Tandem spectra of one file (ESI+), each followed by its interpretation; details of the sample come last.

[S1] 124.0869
x 124.0869 i 100.0 annotation C6H10N3+ (precursor) / x 83.0605 i 7.2 annotation C4H7N2+ / x 107.0603 i 3.6 annotation C6H7N2+ / x 106.0651 i 1.7 / x 84.0557 i 1.3 annotation C3H6N3+ / x 84.0446 i 1.2 / x 79.0543 i 0.9 / x 81.0143 i 0.7 / x 116.9720 i 0.7
Result: Ion formula C6H10N3+; adduct and structure open. Likely class: Diazines. RT 514 s.

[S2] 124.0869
x 124.0868 i 100.0 annotation C6H10N3+ (precursor) / x 83.0604 i 5.9 annotation C4H7N2+ / x 107.0603 i 3.0 annotation C6H7N2+ / x 84.0445 i 1.8 / x 84.0556 i 1.6 annotation C3H6N3+ / x 81.0144 i 0.7 / x 106.0652 i 0.7 / x 116.9717 i 0.6 / x 79.0180 i 0.5
Result: Ion formula C6H10N3+; adduct and structure open. Likely class: Diazines. RT 545 s.

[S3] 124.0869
x 124.0869 i 100.0 annotation C6H10N3+ (precursor) / x 83.0605 i 5.8 annotation C4H7N2+ / x 107.0602 i 3.8 annotation C6H7N2+ / x 106.0652 i 2.9 / x 84.0557 i 1.9 annotation C3H6N3+ / x 81.0700 i 1.8 / x 84.0445 i 1.5 / x 79.0542 i 1.1 / x 116.9715 i 1.0 / x 100.0243 i 0.6
Result: Ion formula C6H10N3+; adduct and structure open. Likely class: Diazines. RT 419 s.

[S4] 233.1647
x 233.1647 i 100.0 annotation C14H21N2O+ (precursor) / x 174.1283 i 22.4 annotation C12H16N+ / x 148.1123 i 9.0 annotation C10H14N+
Result: Ion C14H21N2O+, likely [M+H]+ of C14H20N2O; structure open. RT 543 s.

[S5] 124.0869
x 124.0869 i 100.0 annotation C6H10N3+ (precursor) / x 83.0604 i 6.0 annotation C4H7N2+ / x 107.0603 i 3.9 annotation C6H7N2+ / x 106.0650 i 1.6 / x 84.0556 i 1.4 annotation C3H6N3+ / x 84.0445 i 1.3 / x 79.0542 i 0.9 / x 81.0144 i 0.9 / x 116.9716 i 0.9 / x 79.0180 i 0.8
Result: Ion formula C6H10N3+; adduct and structure open. Likely class: Diazines. RT 504 s.

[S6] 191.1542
x 191.1541 i 100.0 annotation C12H19N2+ (precursor) / x 148.1119 i 66.3 annotation C10H14N+ / x 174.1278 i 15.4 annotation C12H16N+ / x 134.0960 i 10.1 annotation C9H12N+ / x 149.0228 i 4.5 / x 150.0268 i 4.1 / x 133.0646 i 2.7 / x 169.0594 i 2.4 / x 57.9320 i 2.2
Result: Ion C12H19N2+, likely [M+H]+ of C12H18N2; structure open. RT 430 s.

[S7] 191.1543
x 191.1539 i 100.0 annotation C12H19N2+ (precursor) / x 148.1119 i 75.7 annotation C10H14N+ / x 174.1277 i 14.2 annotation C12H16N+ / x 134.0964 i 6.7 annotation C9H12N+ / x 58.0654 i 3.5 annotation C3H8N+ / x 150.0266 i 3.3 / x 133.0640 i 2.9 / x 149.1156 i 2.6
Result: Ion C12H19N2+, likely [M+H]+ of C12H18N2; structure open. RT 485 s.

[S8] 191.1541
x 191.1540 i 100.0 annotation C12H19N2+ (precursor) / x 148.1121 i 67.9 annotation C10H14N+ / x 174.1275 i 12.3 annotation C12H16N+ / x 134.0962 i 8.7 annotation C9H12N+ / x 149.0232 i 8.0 / x 150.0265 i 3.1 / x 167.0554 i 2.3 / x 168.9467 i 2.3 / x 105.0697 i 2.1
Result: Ion C12H19N2+, likely [M+H]+ of C12H18N2; structure open. RT 452 s.

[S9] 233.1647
x 233.1651 i 100.0 annotation C14H21N2O+ (precursor) / x 174.1278 i 21.0 annotation C12H16N+ / x 148.1126 i 18.7 annotation C10H14N+ / x 162.1276 i 11.8 annotation C11H16N+ / x 188.1432 i 3.6 annotation C13H18N+ / x 190.1597 i 3.2 annotation C13H20N+ / x 144.8433 i 2.5 / x 148.1222 i 2.5 / x 142.9603 i 2.4 / x 209.0309 i 2.2
Result: Ion formula C14H21N2O+; adduct and structure open. RT 426 s.

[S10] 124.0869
x 124.0869 i 100.0 annotation C6H10N3+ (precursor) / x 83.0605 i 6.7 annotation C4H7N2+ / x 107.0604 i 3.1 annotation C6H7N2+ / x 106.0652 i 2.0 / x 79.0544 i 1.2 / x 84.0556 i 1.2 annotation C3H6N3+ / x 84.0446 i 1.2 / x 116.9717 i 1.0 / x 81.0143 i 0.9 / x 79.0179 i 0.8
Result: Ion formula C6H10N3+; adduct and structure open. Likely class: Diazines. RT 462 s.

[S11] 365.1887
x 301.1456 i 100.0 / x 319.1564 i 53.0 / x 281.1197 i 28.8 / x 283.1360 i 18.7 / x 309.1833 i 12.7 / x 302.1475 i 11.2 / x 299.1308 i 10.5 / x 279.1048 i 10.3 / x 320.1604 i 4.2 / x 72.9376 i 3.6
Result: No confident match or formula. RT 451 s.

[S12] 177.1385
x 177.1384 i 100.0 annotation C11H17N2+ (precursor) / x 134.0962 i 31.3 annotation C9H12N+ / x 119.0489 i 1.8 / x 160.1115 i 1.7 annotation C11H14N+ / x 58.0655 i 1.6 annotation C3H8N+ / x 136.0868 i 1.6 / x 153.9374 i 1.3 / x 154.9736 i 1.1
Result: Ion C11H17N2+, likely [M+H]+ of C11H16N2; structure open. RT 479 s.
Candidates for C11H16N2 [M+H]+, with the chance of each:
  1-(3-Methylphenyl)piperazine, Cc1cccc(N2CCNCC2)c1 (20%)
  1-(4-methylphenyl)piperazine, Cc1ccc(N2CCNCC2)cc1 (5%)
  Ortho-Methylphenylpiperazine, Cc1ccccc1N1CCNCC1 (3%)
  1-methyl-3-phenylpiperazine, CN1CCNC(c2ccccc2)C1 (3%)
  none of these (69%)

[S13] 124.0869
x 124.0868 i 100.0 annotation C6H10N3+ (precursor) / x 83.0605 i 6.1 annotation C4H7N2+ / x 107.0603 i 3.3 annotation C6H7N2+ / x 84.0445 i 1.7 / x 84.0556 i 1.4 annotation C3H6N3+ / x 116.9718 i 1.1 / x 106.0650 i 1.0 / x 81.0143 i 0.6 / x 79.0545 i 0.6
Result: Ion formula C6H10N3+; adduct and structure open. Likely class: Diazines. RT 535 s.

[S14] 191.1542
x 191.1544 i 100.0 annotation C12H19N2+ (precursor) / x 148.1118 i 75.0 annotation C10H14N+ / x 174.1278 i 15.4 annotation C12H16N+ / x 134.0966 i 9.7 annotation C9H12N+ / x 149.1165 i 4.5 / x 149.0233 i 4.0 / x 150.0271 i 2.7
Result: Ion C12H19N2+, likely [M+H]+ of C12H18N2; structure open. RT 441 s.

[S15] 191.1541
x 191.1540 i 100.0 annotation C12H19N2+ (precursor) / x 148.1120 i 79.9 annotation C10H14N+ / x 149.0235 i 11.1 / x 174.1276 i 11.1 annotation C12H16N+ / x 121.1011 i 9.7 annotation C9H13+ / x 135.1165 i 9.2 annotation C10H15+ / x 150.0265 i 8.2 / x 134.0964 i 5.0 annotation C9H12N+ / x 95.0855 i 4.1 annotation C7H11+ / x 107.0852 i 3.9 annotation C8H11+
Result: Ion C12H19N2+, likely [M+H]+ of C12H18N2; structure open. RT 419 s.
Candidates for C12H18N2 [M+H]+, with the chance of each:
  1-(2,3-dimethylphenyl)piperazine, Cc1cccc(N2CCNCC2)c1C (6%)
  1-(3,4-dimethylphenyl)piperazine, Cc1ccc(N2CCNCC2)cc1C (4%)
  1-(3,5-dimethylphenyl)piperazine, Cc1cc(C)cc(N2CCNCC2)c1 (4%)
  none of these (86%)

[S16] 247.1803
x 247.1802 i 100.0 annotation C15H23N2O+ (precursor) / x 57.0703 i 39.5 annotation C4H9+ / x 188.1443 i 9.3 / x 124.0868 i 8.2 / x 58.9235 i 4.4
Result: Ion formula C15H23N2O+; adduct and structure open. RT 510 s.

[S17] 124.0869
x 124.0869 i 100.0 annotation C6H10N3+ (precursor) / x 83.0604 i 6.8 annotation C4H7N2+ / x 107.0602 i 4.0 annotation C6H7N2+ / x 106.0651 i 2.5 / x 84.0445 i 1.8 / x 84.0555 i 1.6 annotation C3H6N3+ / x 79.0544 i 1.4 / x 116.9719 i 1.2 / x 81.0701 i 0.7 / x 81.0143 i 0.6
Result: Ion formula C6H10N3+; adduct and structure open. RT 493 s.

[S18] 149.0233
x 149.0232 i 100.0 annotation C8H5O3+ (precursor) / x 121.0283 i 26.7 annotation C7H5O2+ / x 105.0333 i 7.3 annotation C7H5O+ / x 65.0388 i 3.0 annotation C5H5+ / x 107.0606 i 2.8 / x 109.0760 i 2.8 / x 93.0332 i 2.7 annotation C6H5O+ / x 56.9651 i 2.1 / x 108.0557 i 2.0 / x 93.0694 i 1.8
Result: Ion formula C8H5O3+; adduct and structure open. RT 493 s.

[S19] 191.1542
x 191.1541 i 100.0 annotation C12H19N2+ (precursor) / x 148.1120 i 73.2 annotation C10H14N+ / x 174.1278 i 16.8 annotation C12H16N+ / x 134.0962 i 8.2 annotation C9H12N+ / x 149.0232 i 7.7 / x 150.0266 i 3.3 / x 149.0823 i 2.6 / x 168.9465 i 2.4 / x 58.0655 i 2.3
Result: Ion C12H19N2+, likely [M+H]+ of C12H18N2; structure open. RT 463 s.

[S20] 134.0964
x 134.0963 i 100.0 annotation C9H12N+ (precursor) / x 107.0854 i 6.6 annotation C8H11+ / x 92.8999 i 5.4 / x 105.0696 i 4.1 annotation C8H9+ / x 64.9276 i 4.1 / x 56.0619 i 2.5
Result: Ion formula C9H12N+; adduct and structure open. RT 477 s.

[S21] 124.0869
x 124.0869 i 100.0 annotation C6H10N3+ (precursor) / x 83.0604 i 4.9 annotation C4H7N2+ / x 107.0603 i 3.0 annotation C6H7N2+ / x 84.0444 i 2.0 / x 84.0557 i 1.3 annotation C3H6N3+ / x 116.9718 i 0.9
Result: Ion formula C6H10N3+; adduct and structure open. RT 555 s.

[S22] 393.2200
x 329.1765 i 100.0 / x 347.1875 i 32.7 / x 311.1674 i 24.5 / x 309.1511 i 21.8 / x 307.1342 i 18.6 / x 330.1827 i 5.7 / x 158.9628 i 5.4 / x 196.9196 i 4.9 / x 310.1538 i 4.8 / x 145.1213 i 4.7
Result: Unknown. RT 491 s.

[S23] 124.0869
x 124.0868 i 100.0 annotation C6H10N3+ (precursor) / x 83.0604 i 6.3 annotation C4H7N2+ / x 107.0603 i 2.6 annotation C6H7N2+ / x 84.0443 i 2.4 / x 84.0555 i 1.5 annotation C3H6N3+ / x 116.9717 i 0.5
Result: Ion formula C6H10N3+; adduct and structure open. Likely class: Diazines. RT 566 s.

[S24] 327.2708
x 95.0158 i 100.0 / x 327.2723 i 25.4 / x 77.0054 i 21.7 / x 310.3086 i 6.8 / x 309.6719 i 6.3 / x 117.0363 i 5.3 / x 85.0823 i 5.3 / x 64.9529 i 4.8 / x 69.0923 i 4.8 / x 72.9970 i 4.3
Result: No confident match or formula. RT 443 s.

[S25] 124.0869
x 124.0869 i 100.0 annotation C6H10N3+ (precursor) / x 83.0604 i 6.8 annotation C4H7N2+ / x 107.0604 i 3.8 annotation C6H7N2+ / x 106.0651 i 2.1 / x 84.0558 i 1.4 annotation C3H6N3+ / x 84.0443 i 1.2 / x 79.0542 i 1.0 / x 81.0144 i 0.8 / x 116.9719 i 0.8 / x 79.0181 i 0.7
Result: Ion formula C6H10N3+; adduct and structure open. RT 483 s.

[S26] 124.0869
x 124.0869 i 100.0 annotation C6H10N3+ (precursor) / x 83.0605 i 5.7 annotation C4H7N2+ / x 107.0603 i 3.2 annotation C6H7N2+ / x 84.0445 i 1.5 / x 106.0651 i 1.5 / x 84.0557 i 1.3 annotation C3H6N3+ / x 116.9719 i 1.0 / x 81.0143 i 0.8 / x 79.0544 i 0.6
Result: Ion formula C6H10N3+; adduct and structure open. RT 524 s.

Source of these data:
Species: Rattus
Mass spectrometer: Q Exactive
Preparation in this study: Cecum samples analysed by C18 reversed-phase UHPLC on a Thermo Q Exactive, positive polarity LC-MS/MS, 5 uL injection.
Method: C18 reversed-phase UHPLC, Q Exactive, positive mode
Material: cecum
Dataset: SEED - Rat Cecum
Accession: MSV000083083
